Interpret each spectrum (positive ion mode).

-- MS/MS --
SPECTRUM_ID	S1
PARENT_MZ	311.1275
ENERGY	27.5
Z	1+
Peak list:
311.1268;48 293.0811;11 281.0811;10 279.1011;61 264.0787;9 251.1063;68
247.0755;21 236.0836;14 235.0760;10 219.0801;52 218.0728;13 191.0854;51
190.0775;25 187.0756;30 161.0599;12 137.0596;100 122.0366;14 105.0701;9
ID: Ion formula C19H19O4+; adduct and structure open.

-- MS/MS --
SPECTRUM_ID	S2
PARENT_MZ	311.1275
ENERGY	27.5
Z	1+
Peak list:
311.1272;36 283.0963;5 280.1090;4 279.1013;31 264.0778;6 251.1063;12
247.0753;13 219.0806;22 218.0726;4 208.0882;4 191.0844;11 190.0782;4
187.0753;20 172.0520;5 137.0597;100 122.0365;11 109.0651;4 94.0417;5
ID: Ion formula C19H19O4+; adduct and structure open.

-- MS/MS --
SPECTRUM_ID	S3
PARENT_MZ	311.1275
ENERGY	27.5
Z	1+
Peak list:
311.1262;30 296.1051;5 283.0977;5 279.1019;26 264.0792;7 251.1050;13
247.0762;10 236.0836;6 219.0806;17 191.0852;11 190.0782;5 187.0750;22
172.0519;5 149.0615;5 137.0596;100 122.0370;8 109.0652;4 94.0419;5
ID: Ion formula C19H19O4+; adduct and structure open.

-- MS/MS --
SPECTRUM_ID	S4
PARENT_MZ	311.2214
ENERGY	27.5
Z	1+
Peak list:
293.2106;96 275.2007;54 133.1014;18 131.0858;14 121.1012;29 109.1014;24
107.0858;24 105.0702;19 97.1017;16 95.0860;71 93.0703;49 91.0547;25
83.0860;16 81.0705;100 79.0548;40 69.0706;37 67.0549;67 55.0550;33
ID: Peaks explained: 293.2106 C18H29O3+, 95.0860 C7H11+, 81.0705 C6H9+, 67.0549 C5H7+. Ion formula C18H31O4+; adduct and structure open.

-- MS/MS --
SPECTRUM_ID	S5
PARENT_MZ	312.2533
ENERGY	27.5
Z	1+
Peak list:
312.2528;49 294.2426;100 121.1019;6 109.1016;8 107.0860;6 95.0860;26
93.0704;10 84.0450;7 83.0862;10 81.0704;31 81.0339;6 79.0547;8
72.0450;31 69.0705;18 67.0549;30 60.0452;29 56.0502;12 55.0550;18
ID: Main product ions: 294.2426 C18H32NO2+, 81.0704 C6H9+. Ion formula C18H34NO3+; adduct and structure open.

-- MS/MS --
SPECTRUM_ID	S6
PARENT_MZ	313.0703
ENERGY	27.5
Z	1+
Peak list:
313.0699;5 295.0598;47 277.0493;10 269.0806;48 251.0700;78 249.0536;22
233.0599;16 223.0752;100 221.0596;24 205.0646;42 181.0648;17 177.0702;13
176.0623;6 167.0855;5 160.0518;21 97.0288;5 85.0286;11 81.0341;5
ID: Main product ions: 295.0598 C17H11O5+, 269.0806 C16H13O4+, 251.0700 C16H11O3+, 223.0752 C15H11O2+. Ion C17H13O6+, likely [M+H]+ of C17H12O6; structure open.

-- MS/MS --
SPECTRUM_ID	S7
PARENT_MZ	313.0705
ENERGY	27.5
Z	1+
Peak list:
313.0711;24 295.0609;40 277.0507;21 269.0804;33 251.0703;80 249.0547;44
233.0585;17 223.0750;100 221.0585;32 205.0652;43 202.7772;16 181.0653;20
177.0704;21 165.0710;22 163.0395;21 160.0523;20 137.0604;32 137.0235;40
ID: Ion C17H13O6+, likely [M+H]+ of C17H12O6; structure open.

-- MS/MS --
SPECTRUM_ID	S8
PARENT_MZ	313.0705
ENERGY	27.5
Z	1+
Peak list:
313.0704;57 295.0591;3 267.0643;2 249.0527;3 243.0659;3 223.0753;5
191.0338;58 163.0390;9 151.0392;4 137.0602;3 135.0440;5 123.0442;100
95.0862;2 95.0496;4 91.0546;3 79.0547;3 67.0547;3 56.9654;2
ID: Ion formula C17H13O6+; adduct and structure open.

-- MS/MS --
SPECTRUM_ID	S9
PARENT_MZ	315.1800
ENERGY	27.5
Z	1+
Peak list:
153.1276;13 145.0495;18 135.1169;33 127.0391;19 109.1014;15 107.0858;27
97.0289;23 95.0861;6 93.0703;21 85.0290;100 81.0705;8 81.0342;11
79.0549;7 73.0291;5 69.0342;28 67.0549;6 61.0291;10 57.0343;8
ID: Peaks explained: 135.1169 C10H15+, 107.0858 C8H11+, 85.0290 C4H5O2+, 69.0342 C4H5O+. Ion formula C16H27O6+; adduct and structure open.

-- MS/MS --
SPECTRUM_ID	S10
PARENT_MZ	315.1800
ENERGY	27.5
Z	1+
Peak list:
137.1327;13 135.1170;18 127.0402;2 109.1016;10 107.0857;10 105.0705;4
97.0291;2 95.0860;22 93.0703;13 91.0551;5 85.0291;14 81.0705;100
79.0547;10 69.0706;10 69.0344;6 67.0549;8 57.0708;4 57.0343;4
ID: Ion formula C16H27O6+; adduct and structure open.

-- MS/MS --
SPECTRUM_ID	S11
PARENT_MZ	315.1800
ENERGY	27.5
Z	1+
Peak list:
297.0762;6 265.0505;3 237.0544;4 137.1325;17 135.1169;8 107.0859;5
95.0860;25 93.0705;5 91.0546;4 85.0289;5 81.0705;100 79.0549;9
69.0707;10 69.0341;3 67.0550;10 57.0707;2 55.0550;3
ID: Ion formula C16H27O6+; adduct and structure open.

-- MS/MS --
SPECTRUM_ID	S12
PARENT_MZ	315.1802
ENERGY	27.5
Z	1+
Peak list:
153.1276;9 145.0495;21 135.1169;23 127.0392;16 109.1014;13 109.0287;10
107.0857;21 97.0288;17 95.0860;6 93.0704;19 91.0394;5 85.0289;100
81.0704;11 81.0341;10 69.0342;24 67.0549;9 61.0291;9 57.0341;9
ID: Ion formula C16H27O6+; adduct and structure open.

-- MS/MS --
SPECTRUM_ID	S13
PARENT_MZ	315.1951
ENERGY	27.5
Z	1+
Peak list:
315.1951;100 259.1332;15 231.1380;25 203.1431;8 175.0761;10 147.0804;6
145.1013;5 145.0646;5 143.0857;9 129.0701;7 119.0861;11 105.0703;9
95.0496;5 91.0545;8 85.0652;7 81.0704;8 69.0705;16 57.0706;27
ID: Assigned ions: 259.1332 C16H19O3+, 231.1380 C15H19O2+, 175.0761 C11H11O2+, 119.0861 C9H11+, 69.0705 C5H9+, 57.0706 C4H9+. Ion formula C20H27O3+; adduct and structure open.

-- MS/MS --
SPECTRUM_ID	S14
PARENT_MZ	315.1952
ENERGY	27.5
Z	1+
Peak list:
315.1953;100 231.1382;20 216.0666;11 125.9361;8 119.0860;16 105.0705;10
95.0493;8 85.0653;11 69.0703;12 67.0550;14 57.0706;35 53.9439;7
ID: Ion formula C20H27O3+; adduct and structure open.

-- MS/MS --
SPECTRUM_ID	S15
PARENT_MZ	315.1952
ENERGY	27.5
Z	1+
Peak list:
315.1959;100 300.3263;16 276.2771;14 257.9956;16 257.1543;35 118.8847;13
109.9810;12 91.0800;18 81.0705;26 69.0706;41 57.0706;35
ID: Fragments: 257.1543 C17H21O2+, 81.0705 C6H9+, 69.0706 C5H9+, 57.0706 C4H9+. Ion formula C20H27O3+; adduct and structure open.
Possible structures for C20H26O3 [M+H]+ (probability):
Jolkinolide A, CC1=C2C(=CC3C4(C)CCCC(C)(C)C4CCC34OC24)OC1=O 27%
not listed 73%

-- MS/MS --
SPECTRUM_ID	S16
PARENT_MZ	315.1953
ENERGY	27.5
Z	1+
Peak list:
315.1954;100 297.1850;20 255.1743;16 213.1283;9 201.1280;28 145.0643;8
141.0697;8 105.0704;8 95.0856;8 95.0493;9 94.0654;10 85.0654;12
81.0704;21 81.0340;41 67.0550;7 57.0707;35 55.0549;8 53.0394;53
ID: Ion formula C20H27O3+; adduct and structure open.

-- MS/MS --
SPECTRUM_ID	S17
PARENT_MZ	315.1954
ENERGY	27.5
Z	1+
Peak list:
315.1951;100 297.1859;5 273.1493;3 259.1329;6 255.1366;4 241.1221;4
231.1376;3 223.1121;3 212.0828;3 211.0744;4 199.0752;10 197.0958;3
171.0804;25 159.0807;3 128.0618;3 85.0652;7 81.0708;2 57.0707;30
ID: Ion formula C20H27O3+; adduct and structure open.

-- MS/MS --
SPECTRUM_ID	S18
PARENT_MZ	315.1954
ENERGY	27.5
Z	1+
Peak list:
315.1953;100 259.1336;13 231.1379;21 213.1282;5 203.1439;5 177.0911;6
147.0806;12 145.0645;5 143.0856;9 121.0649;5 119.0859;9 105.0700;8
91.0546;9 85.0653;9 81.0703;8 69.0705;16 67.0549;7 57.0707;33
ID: Fragments: 259.1336 C16H19O3+, 231.1379 C15H19O2+, 147.0806 C10H11O+, 91.0546 C7H7+, 69.0705 C5H9+, 57.0707 C4H9+. Ion formula C20H27O3+; adduct and structure open.

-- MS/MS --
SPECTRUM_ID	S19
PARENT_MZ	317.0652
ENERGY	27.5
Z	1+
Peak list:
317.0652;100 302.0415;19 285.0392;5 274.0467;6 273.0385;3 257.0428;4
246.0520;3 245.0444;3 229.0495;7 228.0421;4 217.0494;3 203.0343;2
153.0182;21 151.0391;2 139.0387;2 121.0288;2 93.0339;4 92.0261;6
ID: Ion formula C16H13O7+; adduct and structure open.

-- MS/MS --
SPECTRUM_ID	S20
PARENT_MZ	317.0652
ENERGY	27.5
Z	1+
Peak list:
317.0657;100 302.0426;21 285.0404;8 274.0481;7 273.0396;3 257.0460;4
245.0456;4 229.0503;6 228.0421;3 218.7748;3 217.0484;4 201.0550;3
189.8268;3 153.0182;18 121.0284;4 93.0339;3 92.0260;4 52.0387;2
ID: Ion formula C16H13O7+; adduct and structure open.

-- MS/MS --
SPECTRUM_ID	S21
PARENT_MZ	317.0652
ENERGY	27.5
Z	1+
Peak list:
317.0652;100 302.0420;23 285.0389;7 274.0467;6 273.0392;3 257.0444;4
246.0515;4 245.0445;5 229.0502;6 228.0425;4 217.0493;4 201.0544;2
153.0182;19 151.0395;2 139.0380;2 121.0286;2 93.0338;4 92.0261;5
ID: Ion formula C16H13O7+; adduct and structure open.

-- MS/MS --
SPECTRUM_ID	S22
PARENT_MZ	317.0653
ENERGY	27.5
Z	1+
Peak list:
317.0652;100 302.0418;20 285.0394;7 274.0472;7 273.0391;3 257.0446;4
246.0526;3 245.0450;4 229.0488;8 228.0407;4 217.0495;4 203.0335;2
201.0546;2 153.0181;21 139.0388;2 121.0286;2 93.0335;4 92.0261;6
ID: Main product ions: 285.0394 C15H9O6+, 229.0488 C13H9O4+, 153.0181 C7H5O4+. Ion formula C16H13O7+; adduct and structure open.

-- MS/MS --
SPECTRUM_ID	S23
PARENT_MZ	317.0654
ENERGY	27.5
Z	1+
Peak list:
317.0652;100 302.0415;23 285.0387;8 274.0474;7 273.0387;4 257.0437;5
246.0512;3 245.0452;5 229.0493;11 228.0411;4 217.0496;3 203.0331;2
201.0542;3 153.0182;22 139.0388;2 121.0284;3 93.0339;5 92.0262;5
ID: Fragment formulas: 273.0387 C14H9O6+, 245.0452 C13H9O5+, 229.0493 C13H9O4+, 153.0182 C7H5O4+, 121.0284 C7H5O2+, 93.0339 C6H5O+. Ion formula C16H13O7+; adduct and structure open.

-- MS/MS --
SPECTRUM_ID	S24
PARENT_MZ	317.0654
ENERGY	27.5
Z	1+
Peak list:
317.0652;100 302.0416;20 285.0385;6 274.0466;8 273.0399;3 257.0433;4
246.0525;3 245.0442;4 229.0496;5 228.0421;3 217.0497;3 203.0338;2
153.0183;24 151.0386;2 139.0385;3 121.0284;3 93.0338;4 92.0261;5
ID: Ion formula C16H13O7+; adduct and structure open.

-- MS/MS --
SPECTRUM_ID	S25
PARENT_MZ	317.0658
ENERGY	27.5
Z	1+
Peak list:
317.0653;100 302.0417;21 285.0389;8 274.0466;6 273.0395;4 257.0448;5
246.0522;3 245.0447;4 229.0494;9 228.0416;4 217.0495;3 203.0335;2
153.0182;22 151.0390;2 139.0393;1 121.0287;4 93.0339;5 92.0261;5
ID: Main product ions: 285.0389 C15H9O6+, 257.0448 C14H9O5+, 245.0447 C13H9O5+, 229.0494 C13H9O4+, 153.0182 C7H5O4+, 93.0339 C6H5O+. Ion formula C16H13O7+; adduct and structure open.

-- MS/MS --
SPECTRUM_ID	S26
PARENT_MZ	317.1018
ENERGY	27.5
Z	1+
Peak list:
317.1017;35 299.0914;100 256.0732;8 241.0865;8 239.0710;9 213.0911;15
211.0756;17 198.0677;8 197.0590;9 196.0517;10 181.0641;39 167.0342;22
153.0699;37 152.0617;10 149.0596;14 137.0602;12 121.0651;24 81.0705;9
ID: Ion C17H17O6+, likely [M+H]+ of C17H16O6; structure open.

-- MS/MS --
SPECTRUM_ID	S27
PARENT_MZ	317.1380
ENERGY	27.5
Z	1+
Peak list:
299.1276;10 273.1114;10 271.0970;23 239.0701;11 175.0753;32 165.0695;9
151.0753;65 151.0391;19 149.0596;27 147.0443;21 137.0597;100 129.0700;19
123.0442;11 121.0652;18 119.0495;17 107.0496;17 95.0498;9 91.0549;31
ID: Ion formula C18H21O5+; adduct and structure open.

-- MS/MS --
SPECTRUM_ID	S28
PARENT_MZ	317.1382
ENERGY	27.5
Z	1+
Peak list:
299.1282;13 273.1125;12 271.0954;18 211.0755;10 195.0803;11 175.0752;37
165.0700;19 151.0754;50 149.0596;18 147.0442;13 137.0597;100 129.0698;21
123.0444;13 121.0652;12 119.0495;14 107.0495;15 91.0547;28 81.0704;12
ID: Fragments: 175.0752 C11H11O2+, 165.0700 C13H9+, 151.0754 C9H11O2+, 137.0597 C8H9O2+, 129.0698 C10H9+, 91.0547 C7H7+. Ion C18H21O5+, likely [M+H]+ of C18H20O5; structure open.

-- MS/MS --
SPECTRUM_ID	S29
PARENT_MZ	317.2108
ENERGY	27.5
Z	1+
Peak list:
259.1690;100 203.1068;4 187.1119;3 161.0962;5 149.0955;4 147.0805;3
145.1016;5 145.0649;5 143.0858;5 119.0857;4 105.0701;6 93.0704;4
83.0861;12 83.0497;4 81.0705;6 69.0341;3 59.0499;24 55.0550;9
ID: Ion formula C20H29O3+; adduct and structure open.

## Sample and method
Species named by the depositors: Ginkgo biloba
Instrument: Q Exactive
Dataset: Reference metabolome of Ginkgo biloba, several tissues, redundant spectra removed
